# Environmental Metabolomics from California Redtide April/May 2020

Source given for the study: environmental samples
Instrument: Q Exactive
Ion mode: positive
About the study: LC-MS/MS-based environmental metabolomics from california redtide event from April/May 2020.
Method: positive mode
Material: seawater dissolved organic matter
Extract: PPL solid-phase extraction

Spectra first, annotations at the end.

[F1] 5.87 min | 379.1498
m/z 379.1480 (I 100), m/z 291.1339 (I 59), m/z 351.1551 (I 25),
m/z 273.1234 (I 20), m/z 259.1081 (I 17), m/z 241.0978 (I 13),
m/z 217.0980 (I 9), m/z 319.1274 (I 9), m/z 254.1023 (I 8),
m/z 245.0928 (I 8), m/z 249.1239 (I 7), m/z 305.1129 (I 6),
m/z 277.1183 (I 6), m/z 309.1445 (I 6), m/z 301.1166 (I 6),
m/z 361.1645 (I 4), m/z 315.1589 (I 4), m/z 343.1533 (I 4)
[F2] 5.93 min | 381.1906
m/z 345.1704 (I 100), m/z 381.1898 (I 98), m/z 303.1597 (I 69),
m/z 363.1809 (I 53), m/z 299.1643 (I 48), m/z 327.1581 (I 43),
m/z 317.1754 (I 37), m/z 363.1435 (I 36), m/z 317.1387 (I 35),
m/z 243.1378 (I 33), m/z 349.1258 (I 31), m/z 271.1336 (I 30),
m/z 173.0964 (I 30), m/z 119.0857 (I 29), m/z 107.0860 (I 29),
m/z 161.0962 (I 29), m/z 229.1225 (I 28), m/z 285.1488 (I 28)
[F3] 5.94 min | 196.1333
m/z 178.1227 (I 100) = C11H16NO+ (loss of H2O), m/z 196.1333 (I 84) = C11H18NO2+ precursor, m/z 150.0913 (I 13) = C9H12NO+ (loss of C2H6O),
m/z 164.0703 (I 6), m/z 105.0702 (I 4), m/z 150.1275 (I 4),
m/z 122.0966 (I 3), m/z 107.0859 (I 3), m/z 133.0649 (I 2),
m/z 152.1071 (I 2), m/z 136.0756 (I 2), m/z 132.0807 (I 2),
m/z 163.0993 (I 2), m/z 108.0811 (I 1), m/z 95.0861 (I 1),
m/z 91.0547 (I 1), m/z 109.1017 (I 1), m/z 168.0478 (I 1)
[F4] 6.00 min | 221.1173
m/z 221.1168 (I 100) = C13H17O3+ precursor, m/z 137.0962 (I 37) = C9H13O+ (loss of C4H4O2), m/z 147.0442 (I 31) = C9H7O2+ (loss of C4H10O),
m/z 161.0961 (I 26) = C11H13O+ (loss of C2H4O2), m/z 163.1118 (I 26) = C11H15O+ (loss of C2H2O2), m/z 175.1118 (I 24) = C12H15O+ (loss of CH2O2),
m/z 163.0755 (I 21) = C10H11O2+ (loss of C3H6O), m/z 179.1065 (I 18) = C11H15O2+ (loss of C2H2O), m/z 203.1065 (I 17) = C13H15O2+ (loss of H2O),
m/z 133.1013 (I 16), m/z 193.1224 (I 14) = C12H17O2+ (loss of CO), m/z 119.0857 (I 12) = C9H11+,
m/z 95.0860 (I 12) = C7H11+, m/z 135.0806 (I 11), m/z 203.0700 (I 10),
m/z 147.1169 (I 10) = C11H15+ (loss of C2H2O3), m/z 105.0703 (I 10) = C8H9+, m/z 85.0290 (I 10) = C4H5O2+
[F5] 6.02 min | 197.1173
m/z 137.0962 (I 100) = C9H13O+ (loss of C2H4O2), m/z 179.1068 (I 50) = C11H15O2+ (loss of H2O), m/z 197.1173 (I 48) = C11H17O3+ precursor,
m/z 119.0858 (I 43) = C9H11+ (loss of C2H6O3), m/z 123.0807 (I 43), m/z 139.0754 (I 35),
m/z 109.1016 (I 33) = C8H13+ (loss of C3H4O3), m/z 95.0860 (I 30) = C7H11+, m/z 133.1013 (I 30),
m/z 165.0910 (I 25) = C10H13O2+ (loss of CH4O), m/z 105.0703 (I 24) = C8H9+ (loss of C3H8O3), m/z 137.0599 (I 21) = C8H9O2+ (loss of C3H8O),
m/z 109.0652 (I 21) = C7H9O+ (loss of C4H8O2), m/z 151.1118 (I 21) = C10H15O+ (loss of CH2O2), m/z 161.0961 (I 17) = C11H13O+ (loss of 2 H2O),
m/z 107.0859 (I 16) = C8H11+ (loss of C3H6O3), m/z 81.0705 (I 16) = C6H9+, m/z 127.0755 (I 16)
[F6] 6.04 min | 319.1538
m/z 319.1544 (I 100) = C18H23O5+ precursor, m/z 301.1445 (I 31) = C18H21O4+ (loss of H2O), m/z 273.1494 (I 25) = C17H21O3+ (loss of CH2O2),
m/z 255.1378 (I 18), m/z 97.0654 (I 17) = C6H9O+, m/z 159.1169 (I 16) = C12H15+,
m/z 213.1272 (I 15), m/z 157.1010 (I 14) = C12H13+, m/z 301.1809 (I 13),
m/z 171.1168 (I 13) = C13H15+, m/z 99.0445 (I 12) = C5H7O2+, m/z 241.1219 (I 12),
m/z 227.1425 (I 11), m/z 145.1012 (I 11), m/z 185.1325 (I 11) = C14H17+,
m/z 123.0806 (I 11), m/z 259.1348 (I 11) = C16H19O3+ (loss of C2H4O2), m/z 133.1012 (I 11)
[F7] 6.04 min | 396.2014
m/z 361.1650 (I 100) = C20H25O6+ (loss of H2O + NH3), m/z 333.1701 (I 83) = C19H25O5+ (loss of CH5NO2), m/z 179.0340 (I 78) = C9H7O4+,
m/z 379.1758 (I 69) = C20H27O7+ (loss of NH3), m/z 315.1591 (I 55), m/z 343.1543 (I 49) = C20H23O5+ (loss of 2 H2O + NH3),
m/z 259.0965 (I 34), m/z 297.1485 (I 26), m/z 379.1367 (I 23),
m/z 301.1440 (I 22) = C18H21O4+ (loss of C2H9NO3), m/z 361.1270 (I 21), m/z 333.1327 (I 18),
m/z 205.1221 (I 18) = C13H17O2+, m/z 283.1331 (I 18) = C18H19O3+, m/z 269.1536 (I 17),
m/z 255.1379 (I 17), m/z 287.1643 (I 17) = C18H23O3+, m/z 319.1543 (I 16) = C18H23O5+ (loss of C2H7NO2)
[F8] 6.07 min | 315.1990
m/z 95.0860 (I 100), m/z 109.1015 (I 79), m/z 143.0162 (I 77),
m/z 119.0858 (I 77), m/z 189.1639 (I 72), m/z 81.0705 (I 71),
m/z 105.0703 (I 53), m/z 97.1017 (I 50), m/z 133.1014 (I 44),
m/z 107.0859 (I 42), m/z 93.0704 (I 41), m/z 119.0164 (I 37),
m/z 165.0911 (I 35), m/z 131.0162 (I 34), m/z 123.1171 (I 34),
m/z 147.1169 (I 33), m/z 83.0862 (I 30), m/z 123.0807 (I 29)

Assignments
F1 (379.1498): No confident match or formula.
F2 (381.1906): Not annotated.
F3 (196.1333): Composition C11H18NO2+; not identified further.
F4 (221.1173): Composition C13H17O3+; not identified further.
F5 (197.1173): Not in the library, but it fragments like Methyl jasmonate (CCC=CCC1C(=O)CCC1CC(=O)OC) offset by -28.0313 = -C2H4. Ion C11H17O3+, neutral C11H16O3. Treat the relationship as a lead only.
F6 (319.1538): Composition C18H23O5+; not identified further.
F7 (396.2014): C20H30NO7+; most likely C20H26O7 as [M+NH4]+. No structure assigned.
F8 (315.1990): No confident match or formula.
